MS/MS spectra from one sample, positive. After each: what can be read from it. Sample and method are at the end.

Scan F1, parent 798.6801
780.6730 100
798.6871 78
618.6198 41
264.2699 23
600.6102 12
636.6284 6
Likely formula C47H91NO8 ([M+H]+, ion C47H92NO8+). Confidence 1.00. tR 8.1 min.
Peak formulas, by exact mass: 264.2699 C18H34N+ | 600.6102 C41H78NO+ | 618.6198 C41H80NO2+ | 636.6284 C41H82NO3+ | 780.6730 C47H90NO7+ (loss of H2O) | 798.6871 precursor

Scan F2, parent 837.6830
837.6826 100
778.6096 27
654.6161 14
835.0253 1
[M+Na]+ of SM 42:1;O2, C47H95N2O6P. Confidence 0.94. tR 8.2 min.
Peak formulas, by exact mass: 778.6096 C44H86NNaO6P+ (loss of C3H9N) | 837.6826 precursor

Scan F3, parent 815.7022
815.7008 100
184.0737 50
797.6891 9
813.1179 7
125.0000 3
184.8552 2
Lipid: SM 42:1;O2 (C47H95N2O6P, [M+H]+). tR 8.2 min.
Peak formulas, by exact mass: 125.0000 C2H6O4P+ | 184.0737 C5H15NO4P+ | 797.6891 C47H94N2O5P+ (loss of H2O) | 815.7008 precursor

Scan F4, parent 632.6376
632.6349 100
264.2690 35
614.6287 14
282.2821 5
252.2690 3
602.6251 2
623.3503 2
Formula only (level 4): ion C42H82NO2+; adduct uncertain. tR 8.3 min.
Peak formulas, by exact mass: 252.2690 C17H34N+ | 264.2690 C18H34N+ | 602.6251 C41H80NO+ (loss of CH2O) | 632.6349 precursor

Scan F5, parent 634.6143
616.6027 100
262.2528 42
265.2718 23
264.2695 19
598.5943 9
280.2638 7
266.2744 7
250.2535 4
Likely formula C41H79NO3 ([M+H]+, ion C41H80NO3+). Confidence 0.97. tR 8.4 min.
Peak formulas, by exact mass: 250.2535 C17H32N+ | 262.2528 C18H32N+ | 264.2695 C18H34N+ | 280.2638 C18H34NO+ | 598.5943 C41H76NO+ (loss of 2 H2O) | 616.6027 C41H78NO2+ (loss of H2O)

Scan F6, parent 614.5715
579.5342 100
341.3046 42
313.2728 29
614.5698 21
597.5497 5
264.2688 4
[M+NH4]+ of DG 16:0_18:0, C37H72O5 (rule-based lipid annotation). tR 8.4 min.
Peak formulas, by exact mass: 264.2688 C18H34N+ | 313.2728 C19H37O3+ | 341.3046 C21H41O3+ | 579.5342 C37H71O4+ (loss of H2O + NH3) | 597.5497 C37H73O5+ (loss of NH3) | 614.5698 precursor

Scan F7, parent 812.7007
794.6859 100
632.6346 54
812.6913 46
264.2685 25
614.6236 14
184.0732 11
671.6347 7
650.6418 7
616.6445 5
Likely formula C48H93NO8 ([M+H]+, ion C48H94NO8+). Likely class: Sphingolipids. Confidence 1.00. tR 8.4 min.
Peak formulas, by exact mass: 184.0732 C9H12O4+• | 264.2685 C18H34N+ | 614.6236 C42H80NO+ | 632.6346 C42H82NO2+ | 671.6347 C45H83O3+ | 794.6859 C48H92NO7+ (loss of H2O) | 812.6913 precursor

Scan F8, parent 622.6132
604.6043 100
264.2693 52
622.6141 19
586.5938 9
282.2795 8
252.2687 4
Head-group and chain ions give ceramide: Cer 18:1;O2/22:0, C40H79NO3, [M+H]+. tR 8.4 min.
Peak formulas, by exact mass: 252.2687 C17H34N+ | 264.2693 C18H34N+ | 282.2795 C18H36NO+ | 586.5938 C40H76NO+ (loss of 2 H2O) | 604.6043 C40H78NO2+ (loss of H2O) | 622.6141 precursor

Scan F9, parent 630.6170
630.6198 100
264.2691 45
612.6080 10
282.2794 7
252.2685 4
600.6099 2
The ion is C42H80NO2+. Likely class: Sphingolipids. Confidence 1.00. tR 8.4 min.
Peak formulas, by exact mass: 252.2685 C17H34N+ | 264.2691 C18H34N+ | 282.2794 C18H36NO+ | 600.6099 C41H78NO+ (loss of CH2O) | 612.6080 C42H78NO+ (loss of H2O)

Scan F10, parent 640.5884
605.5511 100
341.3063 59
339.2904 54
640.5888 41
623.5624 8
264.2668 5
Fragments are those of a diacylglycerol. Mass fits DG 18:0_18:1, C39H74O5, as [M+NH4]+. Double-bond positions are not determined. tR 8.4 min.
Peak formulas, by exact mass: 339.2904 C21H39O3+ | 341.3063 C21H41O3+ | 605.5511 C39H73O4+ (loss of H2O + NH3) | 623.5624 C39H75O5+ (loss of NH3) | 640.5888 precursor

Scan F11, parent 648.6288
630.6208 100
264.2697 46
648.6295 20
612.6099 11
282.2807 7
Cer 18:1;O2/24:1, C42H81NO3, [M+H]+; ceramide by its class-specific fragments. Double-bond positions are not determined. tR 8.5 min.
Peak formulas, by exact mass: 264.2697 C18H34N+ | 282.2807 C18H36NO+ | 612.6099 C42H78NO+ (loss of 2 H2O) | 630.6208 C42H80NO2+ (loss of H2O) | 648.6295 precursor

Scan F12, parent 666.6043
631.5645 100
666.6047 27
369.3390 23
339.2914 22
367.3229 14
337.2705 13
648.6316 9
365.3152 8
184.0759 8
DG 38:2, C41H76O5, [M+NH4]+; diacylglycerol by its class-specific fragments. tR 8.5 min.
Peak formulas, by exact mass: 339.2914 C21H39O3+ | 367.3229 C23H43O3+ | 369.3390 C23H45O3+ | 631.5645 C41H75O4+ (loss of H2O + NH3) | 666.6047 precursor

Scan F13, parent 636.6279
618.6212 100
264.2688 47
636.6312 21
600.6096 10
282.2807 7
[M+H]+ of Cer 18:1;O2/23:0, C41H81NO3 (rule-based lipid annotation). tR 8.7 min.
Peak formulas, by exact mass: 264.2688 C18H34N+ | 282.2807 C18H36NO+ | 600.6096 C41H78NO+ (loss of 2 H2O) | 618.6212 C41H80NO2+ (loss of H2O) | 636.6312 precursor

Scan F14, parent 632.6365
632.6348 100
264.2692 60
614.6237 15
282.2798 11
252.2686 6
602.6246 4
The ion is C42H82NO2+. Confidence 1.00. tR 8.9 min.
Peak formulas, by exact mass: 252.2686 C17H34N+ | 264.2692 C18H34N+ | 282.2798 C18H36NO+ | 602.6246 C41H80NO+ (loss of CH2O) | 614.6237 C42H80NO+ (loss of H2O)

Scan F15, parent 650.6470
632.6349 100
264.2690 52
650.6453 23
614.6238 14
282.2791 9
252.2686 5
Level 3: Cer 18:1;O2/24:0 | C42H83NO3 | [M+H]+. tR 8.9 min.
Peak formulas, by exact mass: 252.2686 C17H34N+ | 264.2690 C18H34N+ | 282.2791 C18H36NO+ | 614.6238 C42H80NO+ (loss of 2 H2O) | 632.6349 C42H82NO2+ (loss of H2O) | 650.6453 precursor

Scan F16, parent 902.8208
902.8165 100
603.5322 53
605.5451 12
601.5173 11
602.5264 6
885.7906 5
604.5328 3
triacylglycerol; TG 54:3; C57H104O6; [M+NH4]+. tR 8.9 min.
Peak formulas, by exact mass: 601.5173 C39H69O4+ | 602.5264 C39H70O4+• | 885.7906 C57H105O6+ (loss of NH3) | 902.8165 precursor

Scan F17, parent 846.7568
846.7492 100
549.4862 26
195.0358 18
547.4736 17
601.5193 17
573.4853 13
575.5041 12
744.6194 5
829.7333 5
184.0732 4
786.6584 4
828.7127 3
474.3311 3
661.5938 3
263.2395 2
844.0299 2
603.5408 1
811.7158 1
Level 3: TG 50:3 | C53H96O6 | [M+NH4]+. tR 9.0 min.
Peak formulas, by exact mass: 547.4736 C35H63O4+ | 549.4862 C35H65O4+ | 575.5041 C37H67O4+ | 601.5193 C39H69O4+ | 811.7158 C53H95O5+ (loss of H2O + NH3) | 829.7333 C53H97O6+ (loss of NH3) | 846.7492 precursor

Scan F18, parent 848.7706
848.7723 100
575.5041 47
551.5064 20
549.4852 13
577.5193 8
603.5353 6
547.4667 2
Lipid: TG 50:2 (C53H98O6, [M+NH4]+). tR 9.0 min.
Peak formulas, by exact mass: 551.5064 C35H67O4+ | 575.5041 C37H67O4+ | 577.5193 C37H69O4+ | 603.5353 C39H71O4+ | 848.7723 precursor

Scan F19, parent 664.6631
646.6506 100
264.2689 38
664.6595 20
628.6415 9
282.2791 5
Fragments are those of a ceramide. Mass fits Cer 18:1;O2/25:0, C43H85NO3, as [M+H]+. tR 9.1 min.
Peak formulas, by exact mass: 264.2689 C18H34N+ | 282.2791 C18H36NO+ | 628.6415 C43H82NO+ (loss of 2 H2O) | 646.6506 C43H84NO2+ (loss of H2O) | 664.6595 precursor

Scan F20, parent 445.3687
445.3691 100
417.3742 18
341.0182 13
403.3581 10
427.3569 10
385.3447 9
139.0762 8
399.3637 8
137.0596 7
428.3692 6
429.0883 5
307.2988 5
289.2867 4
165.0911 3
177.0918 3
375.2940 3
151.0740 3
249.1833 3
The ion is C29H49O3+. Confidence 0.97. tR 9.1 min.
Ranked candidates for C29H48O3 [M+H]+: CC(=O)Oc1cc(C)c2c(c1)CCC(C)(CCCC(C)CCCC(C)CCCC(C)C)O2 (10%) | CC(=CCC1=C(C)C(=O)C2(C)OC2(C)C1=O)CCCC(C)CCCC(C)CCCC(C)C (4%) | other (86%)
Peak formulas, by exact mass: 137.0596 C8H9O2+ | 139.0762 C8H11O2+ | 165.0911 C10H13O2+ | 177.0918 C11H13O2+ | 307.2988 C21H39O+ | 399.3637 C28H47O+ (loss of CH2O2) | 403.3581 C27H47O2+ (loss of C2H2O) | 417.3742 C28H49O2+ (loss of CO) | 427.3569 C29H47O2+ (loss of H2O) | 445.3691 precursor

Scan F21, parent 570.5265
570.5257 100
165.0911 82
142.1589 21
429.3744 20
The ion is C38H68NO2+. Confidence 0.94. tR 9.2 min.
Peak formulas, by exact mass: 142.1589 C9H20N+ | 165.0911 C10H13O2+ | 429.3744 C29H49O2+ | 570.5257 precursor

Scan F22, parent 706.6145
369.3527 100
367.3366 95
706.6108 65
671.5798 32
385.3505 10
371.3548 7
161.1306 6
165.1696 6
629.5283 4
[M+NH4]+ of CE 20:4;O, C47H76O3. Confidence 0.95. tR 9.2 min.
Peak formulas, by exact mass: 367.3366 C27H43+ | 369.3527 C27H45+ | 629.5283 C44H69O2+ (loss of C3H11NO) | 671.5798 C47H75O2+ (loss of H2O + NH3) | 706.6108 precursor

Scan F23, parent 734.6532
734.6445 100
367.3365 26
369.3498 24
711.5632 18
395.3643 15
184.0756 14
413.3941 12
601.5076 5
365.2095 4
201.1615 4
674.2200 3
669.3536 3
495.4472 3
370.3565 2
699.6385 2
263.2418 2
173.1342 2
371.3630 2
Unassigned. tR 9.2 min.

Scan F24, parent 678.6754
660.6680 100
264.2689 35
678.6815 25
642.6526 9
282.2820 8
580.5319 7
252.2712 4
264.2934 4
Lipid: Cer 18:1;O2/26:0 (C44H87NO3, [M+H]+). tR 9.3 min.
Peak formulas, by exact mass: 264.2689 C18H34N+ | 642.6526 C44H84NO+ (loss of 2 H2O) | 660.6680 C44H86NO2+ (loss of H2O) | 678.6815 precursor

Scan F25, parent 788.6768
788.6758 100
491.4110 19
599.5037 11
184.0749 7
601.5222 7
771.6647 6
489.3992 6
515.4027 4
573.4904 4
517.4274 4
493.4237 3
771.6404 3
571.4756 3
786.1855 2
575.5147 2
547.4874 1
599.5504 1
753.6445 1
[M+NH4]+ of TG 46:4, C49H86O6 (rule-based lipid annotation). Only the total of carbons and double bonds is known. tR 9.4 min.
Peak formulas, by exact mass: 491.4110 C31H55O4+ | 493.4237 C31H57O4+ | 517.4274 C33H57O4+ | 571.4756 C37H63O4+ | 573.4904 C37H65O4+ | 599.5037 C39H67O4+ | 601.5222 C39H69O4+ | 753.6445 C49H85O5+ (loss of H2O + NH3) | 788.6758 precursor

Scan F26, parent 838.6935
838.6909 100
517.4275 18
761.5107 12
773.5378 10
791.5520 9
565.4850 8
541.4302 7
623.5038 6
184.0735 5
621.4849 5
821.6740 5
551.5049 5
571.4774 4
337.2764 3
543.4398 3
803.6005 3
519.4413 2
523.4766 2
[M+NH4]+ of TG 50:7, C53H88O6 (rule-based lipid annotation). tR 9.4 min.
Peak formulas, by exact mass: 517.4275 C33H57O4+ | 519.4413 C33H59O4+ | 523.4766 C36H61NO+• | 543.4398 C35H59O4+ | 551.5049 C35H67O4+ | 565.4850 C35H65O5+ | 623.5038 C41H67O4+ | 838.6909 precursor

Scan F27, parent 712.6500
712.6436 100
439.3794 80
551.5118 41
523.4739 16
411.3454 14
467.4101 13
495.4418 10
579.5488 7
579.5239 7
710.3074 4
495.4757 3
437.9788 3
[M+NH4]+ of TG 40:0, C43H82O6 (rule-based lipid annotation). tR 9.5 min.
Peak formulas, by exact mass: 411.3454 C25H47O4+ | 439.3794 C27H51O4+ | 467.4101 C29H55O4+ | 495.4418 C31H59O4+ | 495.4757 C32H63O3+ | 523.4739 C33H63O4+ | 579.5488 C41H71O+ | 712.6436 precursor

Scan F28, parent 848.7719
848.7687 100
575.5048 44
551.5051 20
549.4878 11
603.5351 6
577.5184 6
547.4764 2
[M+NH4]+ of TG 50:2, C53H98O6 (rule-based lipid annotation). tR 9.5 min.
Peak formulas, by exact mass: 547.4764 C35H63O4+ | 549.4878 C35H65O4+ | 551.5051 C35H67O4+ | 575.5048 C37H67O4+ | 577.5184 C37H69O4+ | 603.5351 C39H71O4+ | 848.7687 precursor

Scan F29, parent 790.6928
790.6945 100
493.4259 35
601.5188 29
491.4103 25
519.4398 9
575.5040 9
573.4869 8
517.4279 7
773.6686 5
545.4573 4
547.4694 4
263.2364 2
[M+NH4]+ of TG 46:3, C49H88O6 (rule-based lipid annotation). tR 9.6 min.
Peak formulas, by exact mass: 263.2364 C18H31O+ | 491.4103 C31H55O4+ | 493.4259 C31H57O4+ | 517.4279 C33H57O4+ | 519.4398 C33H59O4+ | 545.4573 C35H61O4+ | 573.4869 C37H65O4+ | 575.5040 C37H67O4+ | 601.5188 C39H69O4+ | 773.6686 C49H89O6+ (loss of NH3) | 790.6945 precursor

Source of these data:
Organism listed for the study: Homo sapiens/Rattus norvegicus
Sample metadata: method: QTOF positive mode
Title: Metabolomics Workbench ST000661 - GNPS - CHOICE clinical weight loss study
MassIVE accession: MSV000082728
